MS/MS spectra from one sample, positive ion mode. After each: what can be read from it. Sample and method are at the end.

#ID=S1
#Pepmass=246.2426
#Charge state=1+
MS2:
58.0648   1 C3H8N+ (loss of C11H24O2), 85.0643   1 C5H9O+ (loss of C9H23NO), 85.1007   1, 95.0850   1 C7H11+ (loss of C7H21NO2), 109.1007   1 C8H13+ (loss of C6H19NO2),
113.0957   1 C7H13O+ (loss of C7H19NO), 127.1113   1 C8H15O+ (loss of C6H17NO), 130.1222   1 C7H16NO+ (loss of C7H16O), 183.1739   8 C12H23O+ (loss of C2H9NO), 184.1773   1,
210.2211   3 C14H28N+ (loss of 2 H2O), 228.2317   16 C14H30NO+ (loss of H2O), 229.2351   2, 246.2421   100 C14H32NO2+ precursor
Interpretation: Ion formula C14H32NO2+; adduct and structure open. Elutes at 5.5 min.

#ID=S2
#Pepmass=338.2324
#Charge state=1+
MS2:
118.0855   100 C5H12NO2+, 320.2210   1, 338.2315   98 C19H32NO4+ precursor
Interpretation: C19H32NO4+; most likely C19H31NO4 as [M+H]+. No structure assigned. Class: Prenol lipids. Elutes at 6.7 min.
Chance of each structure for C19H31NO4 [M+H]+: 21% C=C1CCCC2(C)CC3OC(=O)C(CNC(C)(CO)CO)C3CC12 | 10% C=C1CCCC2(C)CC3OC(=O)C(CN(CCO)CCO)C3CC12 (in silico) | 69% none of these

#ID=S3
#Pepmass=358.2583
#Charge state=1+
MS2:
60.0804   3 C3H10N+, 81.0694   13 C6H9+, 85.0279   5 C4H5O2+, 95.0850   12 C7H11+, 137.1319   44 C10H17+,
138.1352   6, 144.1014   3 C7H14NO2+, 145.0490   5 C6H9O4+, 155.1425   35 C10H19O+, 156.1458   4,
215.1635   1, 299.1845   11 C16H27O5+ (loss of C3H9N), 300.1877   2, 358.2580   100 C19H36NO5+ precursor
Interpretation: Ion formula C19H36NO5+; adduct and structure open. Elutes at 7.8 min.

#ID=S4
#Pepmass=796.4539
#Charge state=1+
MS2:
87.0434   3, 89.0591   11 C4H9O2+, 103.0745   1, 113.0584   1, 117.0539   100 C5H9O3+,
131.0698   1, 133.0853   11 C6H13O3+, 161.0801   8 C7H13O4+, 177.1111   1
Interpretation: C34H70NO19+; most likely C34H66O19 as [M+NH4]+. No structure assigned. Class: Carboxylic acids and derivatives. Elutes at 5.8 min.
Chance of each structure for C34H66O19 [M+NH4]+: 49% COC(=O)COCCOCCOCCOCCOCCOCCOCCOCCOCCOCCOCCOCCOCCOCCOCC(=O)OC | 13% O=C(O)CCOCCOCCOCCOCCOCCOCCOCCOCCOCCOCCOCCOCCOCCOCCOCCC(=O)O | 38% none of these

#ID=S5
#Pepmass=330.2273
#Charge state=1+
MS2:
60.0804   3 C3H10N+, 67.0538   2 C5H7+, 85.0279   6 C4H5O2+, 109.1007   41 C8H13+, 110.1039   5,
127.1112   44 C8H15O+, 128.1145   5, 144.1014   3 C7H14NO2+ (loss of C10H18O3), 145.0490   4 C6H9O4+ (loss of C11H23NO), 187.1323   2 C10H19O3+ (loss of C7H13NO2),
253.1427   1, 271.1533   11 C14H23O5+ (loss of C3H9N), 272.1564   2, 330.2268   100 C17H32NO5+ precursor
Interpretation: Ion formula C17H32NO5+; adduct and structure open. Elutes at 6.2 min.

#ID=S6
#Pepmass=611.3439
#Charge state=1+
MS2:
180.1013   6 C10H14NO2+, 233.0840   4, 301.1527   14 C17H21N2O3+, 329.1479   4, 343.1641   16 C19H23N2O4+,
344.1716   35 C19H24N2O4+•, 345.1794   8 C19H25N2O4+, 359.1929   4, 468.2471   100 C26H34N3O5+ (loss of C7H13NO2), 469.2527   5,
470.2625   10 C26H36N3O5+ (loss of C7H11NO2), 484.2758   8, 486.2587   36, 593.3321   27 C33H45N4O6+ (loss of H2O)
Interpretation: C33H47N4O7+; most likely C33H46N4O7 as [M+H]+. No structure assigned. Class: Tetrapyrroles and derivatives. Elutes at 6.0 min.
Chance of each structure for C33H46N4O7 [M+H]+: 7% CCC1C(C=C2NC(Cc3[nH]c(CC4NC(=O)C(C(C)O)=C4C)c(C)c3CCC(=O)O)=C(CCC(=O)O)C2C)NC(=O)C1C | 5% CC=C1C(O)NC(Cc2[nH]c(C=c3[nH]c(=C(O)C4NC(=O)C(C)C4CC)c(C)c3CCC(=O)O)c(CCC(=O)O)c2C)C1C | 88% none of these

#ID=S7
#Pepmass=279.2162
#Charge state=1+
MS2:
69.0693   4, 73.0643   3 C4H9O+, 85.1005   45 C6H13+ (loss of C8H18O5), 89.0590   100 C4H9O2+ (loss of C10H22O3), 90.0623   3,
107.0696   12 C4H11O3+ (loss of C10H20O2), 129.1268   5 C8H17O+ (loss of C6H14O4), 130.0856   3, 133.0852   46 C6H13O3+ (loss of C8H18O2), 134.0884   2,
151.0958   8 C6H15O4+ (loss of C8H16O), 173.1528   4 C10H21O2+ (loss of C4H10O3), 177.1114   7 C8H17O4+ (loss of C6H14O), 195.1219   16 C8H19O5+ (loss of C6H12)
Interpretation: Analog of Tetraethyleneglycol monobutyl ether (CCCCOCCOCCOCCOCCO); mass difference +28.0313, +C2H4. 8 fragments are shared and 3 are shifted. Formula C14H30O5, [M+H]+. The link is tentative. Elutes at 7.0 min.

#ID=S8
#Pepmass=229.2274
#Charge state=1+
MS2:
86.0959   1, 184.1689   100 C11H22NO+ (loss of C2H7N), 229.2265   98 C13H29N2O+ precursor
Interpretation: C13H29N2O+; most likely C13H28N2O as [M+H]+. No structure assigned. Elutes at 5.9 min.
Chance of each structure for C13H28N2O [M+H]+: 8% N-[3-(dimethylamino)propyl]octanamide, CCCCCCCC(=O)NCCCN(C)C | 5% N-[2-(dimethylamino)ethyl]nonanamide, CCCCCCCCC(=O)NCCN(C)C | 87% none of these

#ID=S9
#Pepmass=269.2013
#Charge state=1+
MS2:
183.0914   1, 184.0988   100 C12H12N2+•, 185.1066   48 C12H13N2+ (loss of C6H12), 212.1261   1, 269.2003   19 C18H25N2+ precursor
Interpretation: C18H24N2, seen as [M+H]+; assigned to 6PPD, CC(C)CC(C)Nc1ccc(Nc2ccccc2)cc1. Class: Organonitrogen compounds. Elutes at 8.0 min.
Chance of each structure for C18H24N2 [M+H]+: 97% 6PPD, CC(C)CC(C)Nc1ccc(Nc2ccccc2)cc1 | 3% none of these

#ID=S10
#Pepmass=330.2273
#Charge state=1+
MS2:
81.0695   4 C6H9+, 85.0279   39 C4H5O2+, 109.1007   5 C8H13+, 123.1162   10 C9H15+, 130.0857   14 C6H12NO2+,
141.1266   5 C9H17O+ (loss of C8H15NO4), 144.1011   4 C7H14NO2+ (loss of C10H18O3), 151.1112   8 C10H15O+ (loss of C7H17NO4), 157.0489   8 C7H9O4+ (loss of C10H23NO), 169.1217   9 C10H17O2+ (loss of C7H15NO3),
253.1425   26 C14H21O4+ (loss of C3H11NO), 271.1533   7 C14H23O5+ (loss of C3H9N), 284.2215   9 C16H30NO3+ (loss of CH2O2), 330.2319   100
Interpretation: [M+H]+ of CAR 10:1;O, C17H31NO5 (rule-based lipid annotation). Elutes at 5.8 min.

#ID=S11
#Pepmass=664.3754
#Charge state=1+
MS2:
59.0489   7 C3H7O+, 87.0430   6 C4H7O2+, 89.0590   13 C4H9O2+, 117.0539   100 C5H9O3+, 133.0848   18 C6H13O3+,
151.1110   4, 161.0793   11 C7H13O4+, 182.1889   11 C12H24N+, 206.1159   9 C12H16NO2+, 294.1211   12,
294.2160   6, 320.1938   4, 321.1182   4, 390.1711   4
Interpretation: C28H58NO16+; most likely C28H54O16 as [M+NH4]+. No structure assigned. Class: Carboxylic acids and derivatives. Elutes at 5.5 min.
Chance of each structure for C28H54O16 [M+NH4]+: 46% COC(=O)COCCOCCOCCOCCOCCOCCOCCOCCOCCOCCOCCOCC(=O)OC | 20% O=C(O)CCOCCOCCOCCOCCOCCOCCOCCOCCOCCOCCOCCOCCC(=O)O | 34% none of these

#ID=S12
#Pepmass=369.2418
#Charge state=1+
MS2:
95.0849   7 C7H11+, 121.0640   13 C8H9O+, 145.1003   12 C11H13+, 147.0796   46 C10H11O+, 161.0953   6 C11H13O+,
173.0952   21 C12H13O+ (loss of C12H20O2), 209.1520   15 C13H21O2+ (loss of C11H12O), 227.1422   7 C16H19O+ (loss of C8H14O2), 235.1677   9 C15H23O2+ (loss of C9H10O), 305.2253   11 C23H29+ (loss of CH2O2 + H2O),
323.2352   100 C23H31O+ (loss of CH2O2), 333.2189   13 C24H29O+ (loss of 2 H2O), 351.2302   30 C24H31O2+ (loss of H2O), 369.2422   64 C24H33O3+ precursor
Interpretation: Ion formula C24H33O3+; adduct and structure open. Class: Steroids and steroid derivatives. Elutes at 7.8 min.

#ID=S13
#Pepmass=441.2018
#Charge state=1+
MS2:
72.0802   9 C4H10N+, 145.0277   7 C9H5O2+, 161.0587   3, 177.0538   100 C10H9O3+, 248.1267   5 C14H18NO3+ (loss of C10H11NO3),
265.1537   36 C14H21N2O3+ (loss of C10H8O3), 300.1234   3, 311.0898   4, 317.1489   4 C17H21N2O4+ (loss of C7H8O2), 395.2368   6,
397.2538   2, 424.1718   6, 431.9971   2, 441.1989   65 C24H29N2O6+ precursor
Interpretation: C24H29N2O6+; most likely C24H28N2O6 as [M+H]+. No structure assigned. Class: Cinnamic acids and derivatives. Elutes at 5.3 min.
Chance of each structure for C24H28N2O6 [M+H]+: 30% Diferuloyl putrescine, COc1cc(C=CC(=O)NCCCCNC(=O)C=Cc2ccc(O)c(OC)c2)ccc1O | 10% COc1cc(C=CC(=O)N(CCCCN)C(=O)C=Cc2ccc(O)c(OC)c2)ccc1O | 3% COc1cc(C=CC(=O)NCCCCCNC(=O)C=Cc2ccc(O)c(O)c2)ccc1O (in silico) | 57% none of these

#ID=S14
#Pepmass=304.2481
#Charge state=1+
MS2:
85.0279   10 C4H5O2+, 88.0751   80 C4H10NO+, 106.0856   99 C4H12NO2+ (loss of C12H22O2), 225.1845   17 C14H25O2+ (loss of C2H9NO2), 286.2366   100 C16H32NO3+ (loss of H2O),
292.0306   10, 304.2497   19 C16H34NO4+ precursor
Interpretation: C16H34NO4+; most likely C16H33NO4 as [M+H]+. No structure assigned. Class: Fatty Acyls. Elutes at 6.2 min.
Chance of each structure for C16H33NO4 [M+H]+: 11% O=C(CCCCCCCCCCCO)N(CCO)CCO (in silico) | 3% O=C(CCCCCCCCCCCO)OCCNCCO (in silico) | 86% none of these

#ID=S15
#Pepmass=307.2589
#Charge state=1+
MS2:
58.0647   2 C3H8N+, 98.0959   1 C6H12N+, 116.1064   3 C6H14NO+ (loss of C9H21NO3), 174.1482   4 C9H20NO2+ (loss of C6H15NO2), 185.1358   4,
192.1589   1, 232.1900   5 C12H26NO3+ (loss of C3H9NO), 233.1931   1, 250.2005   24 C12H28NO4+ (loss of C3H7N), 251.2038   3,
290.2321   1 C15H32NO4+ (loss of NH3), 307.2581   100 C15H35N2O4+ precursor
Interpretation: Ion formula C15H35N2O4+; adduct and structure open. Elutes at 5.4 min.

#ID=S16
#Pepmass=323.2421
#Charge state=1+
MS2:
69.0693   4, 73.0642   3, 85.1005   44 C6H13+, 86.1038   3, 89.0590   100 C4H9O2+,
90.0622   5, 107.0695   8 C4H11O3+, 129.1266   6 C8H17O+ (loss of C8H18O5), 133.0851   46 C6H13O3+ (loss of C10H22O3), 151.0957   4 C6H15O4+ (loss of C10H20O2),
173.1526   4 C10H21O2+ (loss of C6H14O4), 177.1113   7 C8H17O4+ (loss of C8H18O2), 239.1480   5 C10H23O6+ (loss of C6H12), 295.1063   8
Interpretation: C16H35O6+; most likely C16H34O6 as [M+H]+. No structure assigned. Class: Organooxygen compounds. Elutes at 7.1 min.
Chance of each structure for C16H34O6 [M+H]+: 49% 2-[2-[2-[2-(2-hexoxyethoxy)ethoxy]ethoxy]ethoxy]ethanol, CCCCCCOCCOCCOCCOCCOCCO | 13% CC(C)CCCOCCOCCOCCOCCOCCO | 10% CCC(C)CCOCCOCCOCCOCCOCCO | 28% none of these

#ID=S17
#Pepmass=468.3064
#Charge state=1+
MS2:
110.0706   3 C5H8N3+, 112.0862   1 C5H10N3+, 156.0760   14 C6H10N3O2+, 173.1167   1 C9H17O3+, 189.1119   1,
277.2153   2 C18H29O2+ (loss of C6H13N3O4), 295.2250   2 C18H31O3+ (loss of C6H11N3O3), 345.1796   1, 422.2995   11 C23H40N3O4+ (loss of CH2O2), 423.2839   1 C23H39N2O5+ (loss of CH3NO),
424.3154   2 C23H42N3O4+ (loss of CO2), 450.2949   1 C24H40N3O5+ (loss of H2O), 468.3045   100 C24H42N3O6+ precursor
Interpretation: C24H42N3O6+; most likely C24H41N3O6 as [M+H]+. No structure assigned. Elutes at 6.5 min.

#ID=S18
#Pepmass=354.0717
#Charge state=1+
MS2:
110.0594   25 C6H8NO+, 126.0544   18 C6H8NO2+, 131.0697   3, 138.0544   37 C7H8NO2+, 139.0622   2,
156.0649   46, 170.0264   52, 185.0514   17 C8H7F2N2O+ (loss of C7H7NO2S), 211.1436   2, 231.0393   2 C9H9F2N2OS+ (loss of C6H5NO2),
306.0671   2 C14H10F2N3O3+ (loss of CH4S), 320.0832   6 C15H12F2N3O3+ (loss of H2S), 321.0909   17 C15H13F2N3O3+•, 354.0704   100 C15H14F2N3O3S+ precursor
Interpretation: [M+H]+ of C15H13F2N3O3S. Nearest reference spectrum 4'-O-Demethyl pantoprazole sulfide, COc1c(CSc2nc3ccc(OC(F)F)cc3[nH]2)[nH]ccc1=O; the fit is partial, so an isomer is as likely. Elutes at 5.5 min.

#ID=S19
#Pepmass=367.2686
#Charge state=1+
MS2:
69.0693   3, 73.0641   4, 85.1005   41 C6H13+, 87.0433   2, 89.0589   100 C4H9O2+,
90.0622   4, 107.0695   8 C4H11O3+, 117.0902   4, 129.1265   6 C8H17O+, 130.0855   2,
133.0851   45 C6H13O3+, 134.0884   3, 173.1525   5 C10H21O2+ (loss of C8H18O5), 177.1111   9 C8H17O4+ (loss of C10H22O3)
Interpretation: C18H39O7+; most likely C18H38O7 as [M+H]+. No structure assigned. Class: Organooxygen compounds. Elutes at 7.2 min.
Chance of each structure for C18H38O7 [M+H]+: 9% CCC(C)CCOCCOCCOCCOCCOCCOCCO | 8% CCCCCCOCCOCCOCCOCCOCCOCCO | 83% none of these

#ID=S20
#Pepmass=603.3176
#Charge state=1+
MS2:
313.1532   3, 315.1690   3, 346.1901   3, 348.2057   19 C22H26N3O+, 392.1960   4 C23H26N3O3+,
406.2104   12 C24H28N3O3+ (loss of C10H15NO3), 420.2263   9 C25H30N3O3+ (loss of C9H13NO3), 435.2496   20, 447.2132   11, 461.2292   5 C29H33O5+ (loss of C5H10N4O),
478.2313   100 C27H32N3O5+ (loss of C7H11NO), 479.2390   58 C27H33N3O5+•, 480.2471   10 C27H34N3O5+ (loss of C7H9NO), 603.3216   13 C34H43N4O6+ precursor
Interpretation: Ion formula C34H43N4O6+; adduct and structure open. Class: Tetrapyrroles and derivatives. Elutes at 8.0 min.

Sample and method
Source given for the study: environmental samples
MS platform: LTQ Orbitrap Elite
Sample: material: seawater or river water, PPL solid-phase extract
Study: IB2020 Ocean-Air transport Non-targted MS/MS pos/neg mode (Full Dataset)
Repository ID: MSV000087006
